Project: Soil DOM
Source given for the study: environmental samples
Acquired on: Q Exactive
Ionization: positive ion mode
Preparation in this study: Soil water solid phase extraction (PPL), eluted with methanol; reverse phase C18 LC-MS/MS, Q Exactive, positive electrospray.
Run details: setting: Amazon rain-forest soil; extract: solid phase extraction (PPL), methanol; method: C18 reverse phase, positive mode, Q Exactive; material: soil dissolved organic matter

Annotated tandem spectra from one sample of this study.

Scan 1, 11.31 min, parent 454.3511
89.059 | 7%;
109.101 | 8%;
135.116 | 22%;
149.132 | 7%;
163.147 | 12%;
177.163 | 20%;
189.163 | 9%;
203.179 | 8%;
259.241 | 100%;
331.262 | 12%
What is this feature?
Ion C26H48NO5+, likely [M+NH4]+ of C26H44O5; structure open. Class: Prenol lipids. Estimated probability 0.96.
Peak formulas, by exact mass: 109.101 = C8H13+; 135.116 = C10H15+; 149.132 = C11H17+; 163.147 = C12H19+; 177.163 = C13H21+; 189.163 = C14H21+; 203.179 = C15H23+; 259.241 = C19H31+
Candidates for C26H44O5 [M+NH4]+, with the chance of each: CC(C)C1=CC2CCC3C(C)(C(=O)OCCOCCOCCO)CCCC3(C)C2CC1 (in silico), p=12%; other, p=88%

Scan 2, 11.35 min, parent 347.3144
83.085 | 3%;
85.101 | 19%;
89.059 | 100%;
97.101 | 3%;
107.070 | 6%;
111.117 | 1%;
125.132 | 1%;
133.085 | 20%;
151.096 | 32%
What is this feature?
Ion formula C20H43O4+; adduct and structure open. Class: Organooxygen compounds. Estimated probability 1.00.
Peak formulas, by exact mass: 85.101 = C6H13+; 107.070 = C4H11O3+; 151.096 = C6H15O4+

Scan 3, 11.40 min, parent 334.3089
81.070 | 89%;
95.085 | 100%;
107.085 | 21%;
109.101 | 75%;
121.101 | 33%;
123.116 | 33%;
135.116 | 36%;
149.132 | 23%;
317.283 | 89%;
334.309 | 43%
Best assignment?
Ion formula C22H40NO+; adduct and structure open. Estimated probability 1.00.
Peak formulas, by exact mass: 81.070 = C6H9+; 95.085 = C7H11+; 107.085 = C8H11+; 109.101 = C8H13+; 121.101 = C9H13+; 123.116 = C9H15+; 135.116 = C10H15+; 149.132 = C11H17+; 317.283 = C22H37O+; 334.309 = precursor

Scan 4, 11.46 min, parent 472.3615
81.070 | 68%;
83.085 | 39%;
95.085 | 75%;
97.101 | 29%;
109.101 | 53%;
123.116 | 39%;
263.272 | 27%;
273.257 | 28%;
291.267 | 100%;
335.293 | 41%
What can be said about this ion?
Ion C26H50NO6+, likely [M+NH4]+ of C26H46O6; structure open. Estimated probability 0.96.
Peak formulas, by exact mass: 81.070 = C6H9+; 83.085 = C6H11+; 95.085 = C7H11+; 97.101 = C7H13+; 109.101 = C8H13+; 123.116 = C9H15+; 263.272 = C19H35+; 291.267 = C20H35O+; 335.293 = C22H39O2+

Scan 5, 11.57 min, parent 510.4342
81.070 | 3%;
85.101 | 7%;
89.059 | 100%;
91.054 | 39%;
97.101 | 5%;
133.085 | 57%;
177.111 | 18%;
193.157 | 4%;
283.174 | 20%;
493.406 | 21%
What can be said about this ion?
Ion C27H60NO7+, likely [M+NH4]+ of C27H56O7; structure open. Class: Organooxygen compounds. Estimated probability 0.95.
Peak formulas, by exact mass: 85.101 = C6H13+; 91.054 = C7H7+; 97.101 = C7H13+; 283.174 = C12H27O7+; 493.406 = C27H57O7+
Candidates for C27H56O7 [M+NH4]+, with the chance of each: CCCCCCCCCCCCCCCOCCOCCOCCOCCOCCOCCO, p=50%; other, p=50%

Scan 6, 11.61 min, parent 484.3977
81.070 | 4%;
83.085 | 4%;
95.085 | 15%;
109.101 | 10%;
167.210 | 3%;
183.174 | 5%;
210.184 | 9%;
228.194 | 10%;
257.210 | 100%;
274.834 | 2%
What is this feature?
Ion formula C28H54NO5+; adduct and structure open. Class: Glycerolipids. Estimated probability 0.96.
Peak formulas, by exact mass: 81.070 = C6H9+; 83.085 = C6H11+; 95.085 = C7H11+; 109.101 = C8H13+; 183.174 = C12H23O+; 210.184 = C13H24NO+; 228.194 = C13H26NO2+; 257.210 = C15H29O3+

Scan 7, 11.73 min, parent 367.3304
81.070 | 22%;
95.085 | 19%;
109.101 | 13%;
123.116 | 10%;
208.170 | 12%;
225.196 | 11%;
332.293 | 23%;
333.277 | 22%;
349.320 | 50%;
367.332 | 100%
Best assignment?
Ion formula C22H43N2O2+; adduct and structure open. Estimated probability 0.99.
Peak formulas, by exact mass: 81.070 = C6H9+; 95.085 = C7H11+; 109.101 = C8H13+; 123.116 = C9H15+; 225.196 = C13H25N2O+; 332.293 = C22H38NO+; 349.320 = C22H41N2O+; 367.332 = precursor

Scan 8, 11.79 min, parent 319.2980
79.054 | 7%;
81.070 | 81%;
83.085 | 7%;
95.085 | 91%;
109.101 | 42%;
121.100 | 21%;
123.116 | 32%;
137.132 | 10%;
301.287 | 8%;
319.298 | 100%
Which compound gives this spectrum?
Ion formula C22H39O+; adduct and structure open. Estimated probability 1.00.
Peak formulas, by exact mass: 79.054 = C6H7+; 81.070 = C6H9+; 83.085 = C6H11+; 95.085 = C7H11+; 109.101 = C8H13+; 121.100 = C9H13+; 123.116 = C9H15+; 137.132 = C10H17+; 301.287 = C22H37+; 319.298 = precursor

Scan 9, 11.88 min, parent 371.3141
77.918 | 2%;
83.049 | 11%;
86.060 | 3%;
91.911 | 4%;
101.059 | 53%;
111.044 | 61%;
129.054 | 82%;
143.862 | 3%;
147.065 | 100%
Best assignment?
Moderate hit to Di(2-ethylhexyl) adipate, CCCCC(CC)COC(=O)CCCCC(=O)OCC(CC)CCCC; C22H42O4 as [M+H]+. The formula is firmer than the structure. Compound class: Lipids and lipid-like molecules / Fatty Acyls.
Peak formulas, by exact mass: 83.049 = C5H7O+; 101.059 = C5H9O2+; 111.044 = C6H7O2+; 129.054 = C6H9O3+; 147.065 = C6H11O4+

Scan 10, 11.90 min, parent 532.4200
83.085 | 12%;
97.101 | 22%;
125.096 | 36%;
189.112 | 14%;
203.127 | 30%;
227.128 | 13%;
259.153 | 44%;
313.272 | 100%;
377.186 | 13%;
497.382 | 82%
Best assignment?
Tentative composition C29H58NO7+.
Peak formulas, by exact mass: 83.085 = C6H11+; 97.101 = C7H13+; 125.096 = C8H13O+; 189.112 = C9H17O4+; 203.127 = C10H19O4+; 227.128 = C12H19O4+; 259.153 = C13H23O5+; 313.272 = C19H37O3+; 497.382 = C29H53O6+

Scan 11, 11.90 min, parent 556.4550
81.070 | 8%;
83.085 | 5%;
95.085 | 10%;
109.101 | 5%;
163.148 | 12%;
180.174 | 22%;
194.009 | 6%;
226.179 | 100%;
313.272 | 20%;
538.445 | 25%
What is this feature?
Ion C32H62NO6+, likely [M+H]+ of C32H61NO6; structure open. Class: Glycerolipids. Estimated probability 1.00.
Peak formulas, by exact mass: 81.070 = C6H9+; 83.085 = C6H11+; 95.085 = C7H11+; 109.101 = C8H13+; 163.148 = C12H19+; 180.174 = C12H22N+; 226.179 = C13H24NO2+; 313.272 = C19H37O3+; 538.445 = C32H60NO5+
Candidates for C32H61NO6 [M+H]+, with the chance of each: CCCCCCCCCCCCCCCC(=O)OC(CO)COC(=O)CCCCCCCCCCCC(N)=O (in silico), p=10%; other, p=90%

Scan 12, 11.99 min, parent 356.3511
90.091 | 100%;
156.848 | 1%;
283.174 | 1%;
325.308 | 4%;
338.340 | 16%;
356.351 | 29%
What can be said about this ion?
Ion C22H46NO2+, likely [M+H]+ of C22H45NO2; structure open. Class: Fatty Acyls. Estimated probability 0.72.
Peak formulas, by exact mass: 90.091 = C4H12NO+; 325.308 = C21H41O2+; 338.340 = C22H44NO+; 356.351 = precursor
Candidates for C22H45NO2 [M+H]+, with the chance of each: N-ethyl-N-(2-hydroxyethyl)octadecanamide, CCCCCCCCCCCCCCCCCC(=O)N(CC)CCO, p=8%; N-(4-hydroxybutyl)octadecanamide, CCCCCCCCCCCCCCCCCC(=O)NCCCCO, p=4%; other, p=88%

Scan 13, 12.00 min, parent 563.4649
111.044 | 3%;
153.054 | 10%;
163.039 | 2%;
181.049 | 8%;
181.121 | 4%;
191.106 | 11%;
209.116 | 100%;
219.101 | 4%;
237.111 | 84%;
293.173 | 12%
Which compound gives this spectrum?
Ion formula C35H63O5+; adduct and structure open. Estimated probability 0.98.
Peak formulas, by exact mass: 153.054 = C8H9O3+; 181.049 = C9H9O4+; 181.121 = C11H17O2+; 191.106 = C12H15O2+; 209.116 = C12H17O3+; 237.111 = C13H17O4+; 293.173 = C17H25O4+

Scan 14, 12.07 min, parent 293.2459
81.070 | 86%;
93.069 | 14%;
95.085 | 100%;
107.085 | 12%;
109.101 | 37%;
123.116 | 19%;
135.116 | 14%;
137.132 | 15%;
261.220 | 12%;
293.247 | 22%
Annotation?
Ion formula C19H33O2+; adduct and structure open. Class: Fatty Acyls. Estimated probability 1.00.
Peak formulas, by exact mass: 81.070 = C6H9+; 93.069 = C7H9+; 95.085 = C7H11+; 107.085 = C8H11+; 109.101 = C8H13+; 123.116 = C9H15+; 135.116 = C10H15+; 137.132 = C10H17+; 261.220 = C18H29O+; 293.247 = precursor

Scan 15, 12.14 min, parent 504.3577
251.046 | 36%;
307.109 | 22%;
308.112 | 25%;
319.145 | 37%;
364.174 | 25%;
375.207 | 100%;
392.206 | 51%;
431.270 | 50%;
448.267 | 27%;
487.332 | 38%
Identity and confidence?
Ion formula C30H51NO3P+; adduct and structure open. This ion alone may not settle the call. Estimated probability 0.94.
Peak formulas, by exact mass: 319.145 = C18H24O3P+; 375.207 = C22H32O3P+; 431.270 = C26H40O3P+; 487.332 = C30H48O3P+

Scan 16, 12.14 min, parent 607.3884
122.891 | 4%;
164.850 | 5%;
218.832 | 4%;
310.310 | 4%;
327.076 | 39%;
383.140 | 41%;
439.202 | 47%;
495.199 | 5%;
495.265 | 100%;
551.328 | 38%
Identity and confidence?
Ion C38H56O4P+, likely [M+H]+ of C38H55O4P; structure open. Class: Organic phosphoric acids and derivatives. Estimated probability 0.95.
Peak formulas, by exact mass: 327.076 = C18H16O4P+; 383.140 = C22H24O4P+; 439.202 = C26H32O4P+; 495.265 = C30H40O4P+; 551.328 = C34H48O4P+
Candidates for C38H55O4P [M+H]+, with the chance of each: CC(C)(C)c1ccc(OP(=O)(Oc2ccc(C(C)(C)C)cc2C(C)(C)C)Oc2ccc(C(C)(C)C)cc2C(C)(C)C)cc1 (in silico), p=15%; (2-tert-butylphenyl) bis(2,4-ditert-butylphenyl) phosphate, CC(C)(C)c1ccc(OP(=O)(Oc2ccccc2C(C)(C)C)Oc2ccc(C(C)(C)C)cc2C(C)(C)C)c(C(C)(C)C)c1, p=14%; other, p=71%

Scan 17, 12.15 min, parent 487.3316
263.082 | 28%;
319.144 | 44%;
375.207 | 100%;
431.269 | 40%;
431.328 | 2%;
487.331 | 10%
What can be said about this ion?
Ion C30H48O3P+, likely [M+H]+ of C30H47O3P; structure open. Class: Benzene and substituted derivatives. Estimated probability 0.98.
Peak formulas, by exact mass: 263.082 = C14H16O3P+; 319.144 = C18H24O3P+; 375.207 = C22H32O3P+; 431.269 = C26H40O3P+; 487.331 = precursor
Candidates for C30H47O3P [M+H]+, with the chance of each: CCP(=O)(Oc1ccc(C(C)(C)C)cc1C(C)(C)C)Oc1ccc(C(C)(C)C)cc1C(C)(C)C (in silico), p=8%; bis(2,4-ditert-butyl-6-methylphenyl) hydrogen phosphite, Cc1cc(C(C)(C)C)cc(C(C)(C)C)c1OP(O)Oc1c(C)cc(C(C)(C)C)cc1C(C)(C)C, p=6%; bis(2,4-ditert-butylphenyl) ethyl phosphite, CCOP(Oc1ccc(C(C)(C)C)cc1C(C)(C)C)Oc1ccc(C(C)(C)C)cc1C(C)(C)C, p=4%; bis(2,6-ditert-butyl-4-methylphenyl) hydrogen phosphite, Cc1cc(C(C)(C)C)c(OP(O)Oc2c(C(C)(C)C)cc(C)cc2C(C)(C)C)c(C(C)(C)C)c1, p=4%; other, p=78%

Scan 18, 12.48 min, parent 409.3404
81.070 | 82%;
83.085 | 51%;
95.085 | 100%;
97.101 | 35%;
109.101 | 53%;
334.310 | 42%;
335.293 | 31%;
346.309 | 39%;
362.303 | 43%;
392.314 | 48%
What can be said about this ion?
Ion formula C24H45N2O3+; adduct and structure open. Estimated probability 0.99.
Peak formulas, by exact mass: 81.070 = C6H9+; 83.085 = C6H11+; 95.085 = C7H11+; 97.101 = C7H13+; 109.101 = C8H13+; 334.310 = C22H40NO+; 335.293 = C22H39O2+; 346.309 = C23H40NO+; 362.303 = C23H40NO2+; 392.314 = C24H42NO3+

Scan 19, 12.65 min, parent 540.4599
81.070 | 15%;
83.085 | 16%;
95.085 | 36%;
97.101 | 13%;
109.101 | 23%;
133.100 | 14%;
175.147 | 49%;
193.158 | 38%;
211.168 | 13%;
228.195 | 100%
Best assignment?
Tentative composition C32H62NO5+. Estimated probability 0.76.
Peak formulas, by exact mass: 81.070 = C6H9+; 83.085 = C6H11+; 95.085 = C7H11+; 97.101 = C7H13+; 109.101 = C8H13+; 133.100 = C10H13+; 175.147 = C13H19+; 193.158 = C13H21O+; 211.168 = C13H23O2+; 228.195 = C13H26NO2+

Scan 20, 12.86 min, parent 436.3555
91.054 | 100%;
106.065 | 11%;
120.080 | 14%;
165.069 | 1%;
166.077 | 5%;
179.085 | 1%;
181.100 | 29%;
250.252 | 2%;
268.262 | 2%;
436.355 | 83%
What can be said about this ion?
Ion formula C30H46NO+; adduct and structure open. Estimated probability 1.00.
Peak formulas, by exact mass: 91.054 = C7H7+; 106.065 = C7H8N+; 120.080 = C8H10N+; 181.100 = C14H13+; 436.355 = precursor

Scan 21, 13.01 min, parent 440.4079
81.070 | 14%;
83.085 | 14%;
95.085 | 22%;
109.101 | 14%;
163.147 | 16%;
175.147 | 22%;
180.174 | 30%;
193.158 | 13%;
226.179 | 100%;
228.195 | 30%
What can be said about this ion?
Level 4: C27H53NO3 | [M+H]+.
Peak formulas, by exact mass: 81.070 = C6H9+; 83.085 = C6H11+; 95.085 = C7H11+; 109.101 = C8H13+; 163.147 = C12H19+; 175.147 = C13H19+; 180.174 = C12H22N+; 193.158 = C13H21O+; 226.179 = C13H24NO2+; 228.195 = C13H26NO2+
